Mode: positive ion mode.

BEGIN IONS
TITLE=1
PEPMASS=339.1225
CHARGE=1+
91.0542 91 C7H7+
107.0492 90 C7H7O+
111.0441 76 C6H7O2+
119.0491 168 C8H7O+
123.0440 95 C7H7O2+
125.0234 63 C6H5O3+
135.0441 100 C8H7O2+
139.0390 260 C7H7O3+
145.0648 58 C10H9O+
145.1014 71 C11H13+
147.0441 263 C9H7O2+
151.0390 65 C8H7O3+
153.0546 259 C8H9O3+
155.0855 185 C12H11+
157.0648 163 C11H9O+
161.0598 55 C10H9O2+
167.0858 95 C13H11+
173.0600 81 C11H9O2+
183.0806 189 C13H11O+
185.0598 546 C12H9O2+
186.0677 335 C12H10O2+•
187.0754 65 C12H11O2+
195.0805 113 C14H11O+
201.0909 999 C13H13O2+
213.0911 160 C14H13O2+
219.0808 68 C16H11O+
247.0753 69 C17H11O2+ loss of C3H8O3
265.0858 88 C17H13O3+ loss of C3H6O2
END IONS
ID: Ion formula C20H19O5+; adduct and structure open. Confidence 0.99. Elutes at 7.6 min.

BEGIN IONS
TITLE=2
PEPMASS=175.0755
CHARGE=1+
53.9390 85
55.0176 57 C3H3O+
55.9344 67
55.9625 27
57.9326 42
68.9969 46 C3HO2+
77.9366 26
91.0541 361 C7H7+ loss of C4H4O2
103.0543 34
105.0698 212 C8H9+ loss of C3H2O2
115.0548 38
117.0701 55 C9H9+ loss of C2H2O2
117.8795 34
119.0492 260 C8H7O+ loss of C3H4O
119.0855 127 C9H11+ loss of C2O2
122.0337 27
128.0620 498 C10H8+•
129.0698 999 C10H9+ loss of CH2O2
132.0572 40
145.0652 104 C10H9O+ loss of CH2O
147.0442 99 C9H7O2+ loss of C2H4
147.0805 58 C10H11O+ loss of CO
157.0649 160 C11H9O+ loss of H2O
160.0521 202 C10H8O2+•
175.0755 134 C11H11O2+ (precursor)
END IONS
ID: Ion formula C11H11O2+; adduct and structure open. Confidence 1.00. Elutes at 7.6 min.

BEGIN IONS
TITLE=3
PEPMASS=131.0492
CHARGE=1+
53.0385 25
71.9291 103
72.9370 37
77.0384 75 C6H5+ loss of C3H2O
95.0490 384
102.0463 28
103.0541 999 C8H7+ loss of CO
107.9503 24
131.0492 32 C9H7O+ (precursor)
END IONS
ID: Ion formula C9H7O+; adduct and structure open. Confidence 1.00. Elutes at 7.7 min.

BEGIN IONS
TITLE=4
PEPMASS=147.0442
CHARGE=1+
64.9271 104
65.0384 150 C5H5+ loss of C4H2O2
91.0540 999 C7H7+ loss of C2O2
119.0491 184 C8H7O+ loss of CO
END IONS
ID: Ion formula C9H7O2+; adduct and structure open. Confidence 1.00. Elutes at 7.7 min.

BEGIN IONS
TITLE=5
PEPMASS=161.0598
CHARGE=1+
53.0386 38
55.0178 137 C3H3O+
55.9343 89
57.9326 55
61.9277 50
72.9370 34
77.0384 40
78.9304 275
79.0540 651 C6H7+ loss of C4H2O2
91.0539 167 C7H7+ loss of C3H2O2
95.0489 200 C6H7O+ loss of C4H2O
96.9409 134
96.9600 26
103.0540 311 C8H7+ loss of C2H2O2
105.0336 28
105.0697 999 C8H9+ loss of C2O2
114.9708 27
115.0541 597 C9H7+ loss of CH2O2
117.0610 25
118.0415 26
119.9574 57
133.0649 215 C9H9O+ loss of CO
138.0340 27
146.0835 65
149.0141 22
161.0598 105 C10H9O2+ (precursor)
END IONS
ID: Ion formula C10H9O2+; adduct and structure open. Confidence 1.00. Elutes at 7.7 min.

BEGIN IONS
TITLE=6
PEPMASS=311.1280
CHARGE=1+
91.0543 290 C7H7+
115.0544 91 C9H7+
119.0493 680 C8H7O+
123.0442 85 C7H7O2+
125.0598 107 C7H9O2+
128.0621 203 C10H8+•
131.0493 128 C9H7O+
131.0857 229 C10H11+
137.0600 100 C8H9O2+
141.0701 152 C11H9+
143.0858 303 C11H11+
144.0572 166 C10H8O+•
145.0650 189 C10H9O+
147.0443 989 C9H7O2+
149.0600 101 C9H9O2+
151.0757 112 C9H11O2+
153.0548 851 C8H9O3+
159.0807 999 C11H11O+
164.0836 135 C10H12O2+•
167.0706 82 C9H11O3+
171.0809 280 C12H11O+
233.0967 80 C17H13O+ loss of C2H6O3
250.0630 279 C16H10O3+•
251.0712 139
251.1072 278 C17H15O2+ loss of C2H4O2
267.0658 141 C16H11O4+ loss of C3H8
279.1023 74 C18H15O3+ loss of CH4O
282.0896 91
END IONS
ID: Ion formula C19H19O4+; adduct and structure open. Confidence 0.99. Elutes at 7.7 min.

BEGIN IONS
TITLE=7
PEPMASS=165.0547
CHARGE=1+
53.0385 27 C4H5+
55.0178 86 C3H3O+
57.0335 24 C3H5O+
65.0385 251 C5H5+
67.0541 956 C5H7+ loss of C4H2O3
68.9970 999 C3HO2+ loss of C6H8O
69.0334 34
71.0127 40 C3H3O2+ loss of C6H6O
79.0541 160 C6H7+ loss of C3H2O3
81.0698 244 C6H9+ loss of C3O3
91.0542 585 C7H7+ loss of C2H2O3
95.0491 373 C6H7O+ loss of C3H2O2
97.0648 24
107.0492 36 C7H7O+ loss of C2H2O2
109.0648 154 C7H9O+ loss of C2O2
119.0493 170
123.0441 191
137.0599 136 C8H9O2+ loss of CO
147.0443 23 C9H7O2+ loss of H2O
165.0551 61 C9H9O3+ (precursor)
END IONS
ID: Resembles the [M+H]+ spectrum of 7-Hydroxy-4-benzopyrone (O=c1ccoc2cc(O)ccc12, m/z 163.0390); the precursor differs by +H2. Formula C9H8O3, [M+H]+. The link is tentative. Elutes at 7.7 min.

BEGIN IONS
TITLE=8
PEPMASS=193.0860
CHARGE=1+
53.0385 28
55.0178 71 C3H3O+
55.0542 28
57.0334 30
65.0385 180 C5H5+
67.0541 994 C5H7+
68.9969 999 C3HO2+
69.0334 39
69.0698 25
71.0126 41 C3H3O2+
79.0541 203 C6H7+
81.0697 354 C6H9+
91.0541 635 C7H7+
94.0412 20
95.0490 523 C6H7O+ loss of C5H6O2
97.0646 43 C6H9O+ loss of C5H4O2
107.0491 79 C7H7O+ loss of C4H6O2
109.0647 251 C7H9O+ loss of C4H4O2
119.0491 333 C8H7O+ loss of C3H6O2
121.0285 21
123.0440 315 C7H7O2+ loss of C4H6O
137.0598 257 C8H9O2+ loss of C3H4O
147.0441 47 C9H7O2+ loss of C2H6O
165.0549 88 C9H9O3+ loss of C2H4
END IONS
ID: Ion formula C11H13O3+; adduct and structure open. Confidence 1.00. Elutes at 7.7 min.

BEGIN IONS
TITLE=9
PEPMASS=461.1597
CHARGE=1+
123.0440 999 C7H7O2+
149.0599 23
161.0598 420 C10H9O2+
241.0862 116 C15H13O3+
253.0861 27
269.1175 107 C17H17O3+
281.1177 89 C18H17O3+
311.1277 30
END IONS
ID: Ion formula C27H25O7+; adduct and structure open. This ion alone may not settle the call. Confidence 0.91. Elutes at 7.7 min.

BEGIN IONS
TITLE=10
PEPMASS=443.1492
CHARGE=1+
123.0440 504 C7H7O2+
131.0493 354 C9H7O+
145.0648 465 C10H9O+
147.0441 359 C9H7O2+
159.0805 999 C11H11O+
161.0598 334 C10H9O2+
187.0392 304 C11H7O3+
201.0549 483 C12H9O3+
211.0762 301
237.0917 296 C16H13O2+
239.0710 289
241.0503 328
242.0580 687 C14H10O4+•
249.0920 467
255.0657 520 C15H11O4+
256.0734 310 C15H12O4+•
265.0866 688
267.0659 374
267.1025 290
268.0739 329
269.0814 276 C16H13O4+
275.0711 315
277.0869 345
281.0820 343
283.0611 513
285.0767 475
293.0814 500 C18H13O4+
296.1051 748
END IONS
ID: C27H23O6+; most likely C27H22O6 as [M+H]+. No structure assigned. Confidence 0.94. Elutes at 7.7 min.
Ranked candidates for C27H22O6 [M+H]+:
- 0.15 Mulberrofuran H, CC12C=C(c3c(O)cc(-c4cc5ccc(O)cc5o4)cc3O)CC(C1)c1ccc(O)cc1O2
- 0.85 something else

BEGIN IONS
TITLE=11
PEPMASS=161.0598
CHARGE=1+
55.0177 119 C3H3O+
55.9342 78
57.9326 28
61.9277 40
68.9969 51 C3HO2+ loss of C7H8
72.9371 31
77.0385 48 C6H5+ loss of C4H4O2
78.9303 259
79.0541 586 C6H7+ loss of C4H2O2
81.0698 82
91.0540 248 C7H7+ loss of C3H2O2
93.0697 25
95.0489 183 C6H7O+ loss of C4H2O
96.9409 112
96.9599 24
103.0541 282 C8H7+ loss of C2H2O2
105.0333 41 C7H5O+ loss of C3H4O
105.0697 999 C8H9+ loss of C2O2
114.9701 25
115.0541 824 C9H7+ loss of CH2O2
119.0851 47
119.9570 43
133.0648 237 C9H9O+ loss of CO
143.0486 28
146.0841 61
161.0600 155 C10H9O2+ (precursor)
END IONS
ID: Ion formula C10H9O2+; adduct and structure open. Confidence 1.00. Elutes at 7.8 min.

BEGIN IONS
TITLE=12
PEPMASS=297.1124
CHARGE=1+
103.0541 57 C8H7+
115.0542 34
123.0440 999 C7H7O2+
131.0491 132 C9H7O+
137.0598 74 C8H9O2+
141.0700 36
143.0493 97 C10H7O+
147.0442 24
149.0599 165 C9H9O2+
161.0599 654 C10H9O2+
169.0651 52 C12H9O+
175.0759 33
187.0759 69 C12H11O2+
END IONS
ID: Ion formula C18H17O4+; adduct and structure open. Confidence 1.00. Elutes at 7.8 min.

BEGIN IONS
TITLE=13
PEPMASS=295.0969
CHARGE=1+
91.0542 102 C7H7+
103.0542 999 C8H7+
107.0491 145 C7H7O+
111.0441 156 C6H7O2+
115.0543 54 C9H7+
119.0492 218 C8H7O+
123.0441 394 C7H7O2+
129.0699 177 C10H9+
130.0414 49
131.0492 559 C9H7O+
132.0571 63
133.0649 131 C9H9O+
135.0441 891 C8H7O2+
136.0520 112 C8H8O2+•
139.0391 61 C7H7O3+
145.0650 81 C10H9O+
147.0442 493 C9H7O2+
148.0520 151 C9H8O2+•
157.0649 192 C11H9O+
159.0442 67 C10H7O2+
163.0391 276 C9H7O3+
185.0600 215 C12H9O2+
193.1014 51 C15H13+
203.0857 174 C16H11+ loss of C2H4O4
221.0966 100 C16H13O+ loss of C2H2O3
231.0808 172 C17H11O+ loss of CH2O2 + H2O
249.0914 174 C17H13O2+ loss of CH2O2
277.0866 117 C18H13O3+ loss of H2O
END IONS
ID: Ion formula C18H15O4+; adduct and structure open. Confidence 0.99. Elutes at 7.8 min.

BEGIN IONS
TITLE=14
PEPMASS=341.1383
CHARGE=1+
91.0541 119 C7H7+
103.0541 839 C8H7+
107.0491 83 C7H7O+
111.0440 90 C6H7O2+
119.0491 258 C8H7O+
123.0440 634 C7H7O2+
129.0698 97 C10H9+
131.0491 999 C9H7O+
132.0569 47
133.0284 45 C8H5O2+
133.0648 159 C9H9O+
135.0440 647 C8H7O2+
136.0519 86
137.0597 48 C8H9O2+
145.0648 132 C10H9O+
147.0441 756 C9H7O2+
148.0519 110 C9H8O2+•
149.0597 401 C9H9O2+
157.0648 129 C11H9O+
159.0442 44 C10H7O2+
161.0597 172 C10H9O2+
163.0390 366 C9H7O3+
173.0598 43 C11H9O2+
185.0598 174 C12H9O2+
187.0755 48 C12H11O2+
231.0807 57 C17H11O+
249.0912 65 C17H13O2+ loss of C3H8O3
277.0864 47 C18H13O3+ loss of C2H8O2
END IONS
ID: Ion formula C20H21O5+; adduct and structure open. Confidence 1.00. Elutes at 7.8 min.

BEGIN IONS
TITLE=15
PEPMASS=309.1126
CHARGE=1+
59.0488 103 C3H7O+
103.0538 52 C8H7+
119.0488 30
135.0436 34
147.0438 86 C9H7O2+
163.0385 49 C9H7O3+
193.1015 55 C15H13+
203.0851 153 C16H11+
221.0963 107 C16H13O+ loss of C3H4O3
223.0762 41
231.0807 125 C17H11O+ loss of C2H6O3
234.0678 111 C16H10O2+•
235.0759 51 C16H11O2+ loss of C3H6O2
238.0990 58
240.0784 102 C15H12O3+•
248.0837 43
249.0592 47
249.0910 999 C17H13O2+ loss of C2H4O2
251.0713 63
263.0709 74 C17H11O3+ loss of C2H6O
263.1048 31
277.0865 256 C18H13O3+ loss of CH4O
279.0663 103
294.0882 108 C18H14O4+•
309.1115 40 C19H17O4+ (precursor)
END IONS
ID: Ion formula C19H17O4+; adduct and structure open. Confidence 1.00. Elutes at 7.8 min.

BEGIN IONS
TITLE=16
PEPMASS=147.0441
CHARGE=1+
64.9275 153
65.0388 134 C5H5+ loss of C4H2O2
91.0546 999 C7H7+ loss of C2O2
119.0498 186 C8H7O+ loss of CO
END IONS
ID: Ion formula C9H7O2+; adduct and structure open. Confidence 1.00. Elutes at 7.8 min.

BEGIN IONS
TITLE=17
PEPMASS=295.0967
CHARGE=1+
91.0540 109 C7H7+
103.0540 999 C8H7+
107.0489 137 C7H7O+
111.0438 128 C6H7O2+
119.0489 185 C8H7O+
123.0439 482 C7H7O2+
129.0697 178 C10H9+
131.0490 573 C9H7O+
132.0569 60
133.0646 125 C9H9O+
135.0439 802 C8H7O2+
136.0518 104 C8H8O2+•
139.0390 55 C7H7O3+
145.0646 86 C10H9O+
147.0440 469 C9H7O2+
148.0518 146 C9H8O2+•
157.0647 220 C11H9O+
159.0438 56 C10H7O2+
163.0389 280 C9H7O3+
173.0599 55 C11H9O2+
185.0597 267 C12H9O2+
203.0855 202 C16H11+ loss of C2H4O4
221.0965 92 C16H13O+ loss of C2H2O3
231.0807 170 C17H11O+ loss of CH2O2 + H2O
249.0910 181 C17H13O2+ loss of CH2O2
259.0759 51 C18H11O2+ loss of 2 H2O
277.0864 115 C18H13O3+ loss of H2O
295.0968 54 C18H15O4+ (precursor)
END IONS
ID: Ion formula C18H15O4+; adduct and structure open. Confidence 0.99. Elutes at 7.8 min.

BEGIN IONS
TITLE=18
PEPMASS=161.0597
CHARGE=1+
52.9201 52
55.0179 77 C3H3O+
55.9342 175
57.9327 64
61.9276 37
72.9371 42
77.0385 56 C6H5+ loss of C4H4O2
78.9303 526
79.0540 586 C6H7+ loss of C4H2O2
90.9479 44
91.0540 128 C7H7+ loss of C3H2O2
95.0488 173 C6H7O+ loss of C4H2O
96.9410 248
96.9602 71
103.0540 240 C8H7+ loss of C2H2O2
105.0334 77 C7H5O+ loss of C3H4O
105.0697 999 C8H9+ loss of C2O2
114.9710 70
115.0541 685 C9H7+ loss of CH2O2
116.9267 39
119.9570 118
133.0647 250 C9H9O+ loss of CO
138.0347 68
146.0838 145
156.1190 39
161.0598 117 C10H9O2+ (precursor)
END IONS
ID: Ion formula C10H9O2+; adduct and structure open. Confidence 1.00. Elutes at 7.8 min.

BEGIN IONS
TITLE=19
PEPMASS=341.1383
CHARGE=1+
91.0540 114 C7H7+
103.0540 693 C8H7+
107.0489 86 C7H7O+
119.0490 194 C8H7O+
123.0439 999 C7H7O2+
129.0697 90 C10H9+
131.0490 890 C9H7O+
133.0647 119 C9H9O+
135.0440 582 C8H7O2+
137.0597 257 C8H9O2+
139.0389 159 C7H7O3+
145.0647 129 C10H9O+
147.0440 641 C9H7O2+
148.0518 89
149.0597 484 C9H9O2+
154.1225 90
157.0647 105 C11H9O+
161.0598 227 C10H9O2+
163.0390 317 C9H7O3+
167.0701 90 C9H11O3+
173.0600 153 C11H9O2+
185.0598 145 C12H9O2+
187.0754 102 C12H11O2+
203.0857 109 C16H11+
231.0809 186 C17H11O+
249.0914 290 C17H13O2+ loss of C3H8O3
267.0656 100 C16H11O4+ loss of C4H10O
277.0864 181 C18H13O3+ loss of C2H8O2
END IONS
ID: Ion formula C20H21O5+; adduct and structure open. Confidence 1.00. Elutes at 7.8 min.

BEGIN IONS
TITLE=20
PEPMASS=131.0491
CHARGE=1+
53.0388 28
71.9295 317
72.9374 128
77.0389 74 C6H5+ loss of C3H2O
89.9402 49
90.9481 49
91.0548 22
95.0496 387
102.0470 34
103.0547 999 C8H7+ loss of CO
107.9509 86
131.0500 37 C9H7O+ (precursor)
END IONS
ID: Ion formula C9H7O+; adduct and structure open. Confidence 1.00. Elutes at 7.8 min.

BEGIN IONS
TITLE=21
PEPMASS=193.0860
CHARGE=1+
53.0385 26
55.0178 70 C3H3O+
55.0542 25
57.0334 33
65.0385 175 C5H5+
67.0540 936 C5H7+
68.9969 999 C3HO2+
69.0333 41 C4H5O+
69.0697 26
71.0126 44 C3H3O2+
77.0384 20
79.0541 193 C6H7+
81.0697 342 C6H9+
91.0541 580 C7H7+
93.0334 20
94.0412 21
95.0490 502 C6H7O+ loss of C5H6O2
97.0647 44 C6H9O+ loss of C5H4O2
107.0490 72 C7H7O+ loss of C4H6O2
109.0647 250 C7H9O+ loss of C4H4O2
119.0491 328 C8H7O+ loss of C3H6O2
121.0283 20
123.0440 322 C7H7O2+ loss of C4H6O
137.0598 244 C8H9O2+ loss of C3H4O
147.0442 42 C9H7O2+ loss of C2H6O
165.0548 76 C9H9O3+ loss of C2H4
END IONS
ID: Ion formula C11H13O3+; adduct and structure open. Confidence 1.00. Elutes at 7.8 min.

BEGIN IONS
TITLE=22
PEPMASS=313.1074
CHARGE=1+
91.0540 189 C7H7+
95.0493 62 C6H7O+
103.0540 146 C8H7+
107.0489 87 C7H7O+
111.0440 53 C6H7O2+
119.0492 272 C8H7O+
123.0440 999 C7H7O2+
129.0699 176 C10H9+
131.0494 170 C9H7O+
135.0440 57 C8H7O2+
137.0236 143 C7H5O3+
137.0598 121 C8H9O2+
145.0644 73 C10H9O+
147.0442 275 C9H7O2+
147.0813 59
148.0500 81
149.0599 134 C9H9O2+
157.0648 180 C11H9O+
159.0802 83 C11H11O+
160.0840 70
161.0601 132 C10H9O2+
161.0861 62
173.0602 67 C11H9O2+
175.0757 291 C11H11O2+
185.0600 77 C12H9O2+
203.0699 78 C12H11O3+
221.0972 65
249.0915 54 C17H13O2+ loss of CH2O2 + H2O
END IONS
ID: Ion formula C18H17O5+; adduct and structure open. Confidence 0.99. Elutes at 7.9 min.

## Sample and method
Source: Piper
Mass spectrometer: Orbitrap ID-X
Preparation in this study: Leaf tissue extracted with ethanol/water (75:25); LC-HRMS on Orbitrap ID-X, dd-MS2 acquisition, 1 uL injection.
Study design: Twenty-seven Piper species were profiled by untargeted LC-HRMS to survey their chemistry, especially alkaloids. Leaf extracts were analysed in data-dependent acquisition mode. Each run is a different species.
Extract: ethanol/water 75:25
Material: leaf
Method: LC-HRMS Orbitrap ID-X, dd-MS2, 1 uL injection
Dataset: Piper Plants LC-HRMS Screening
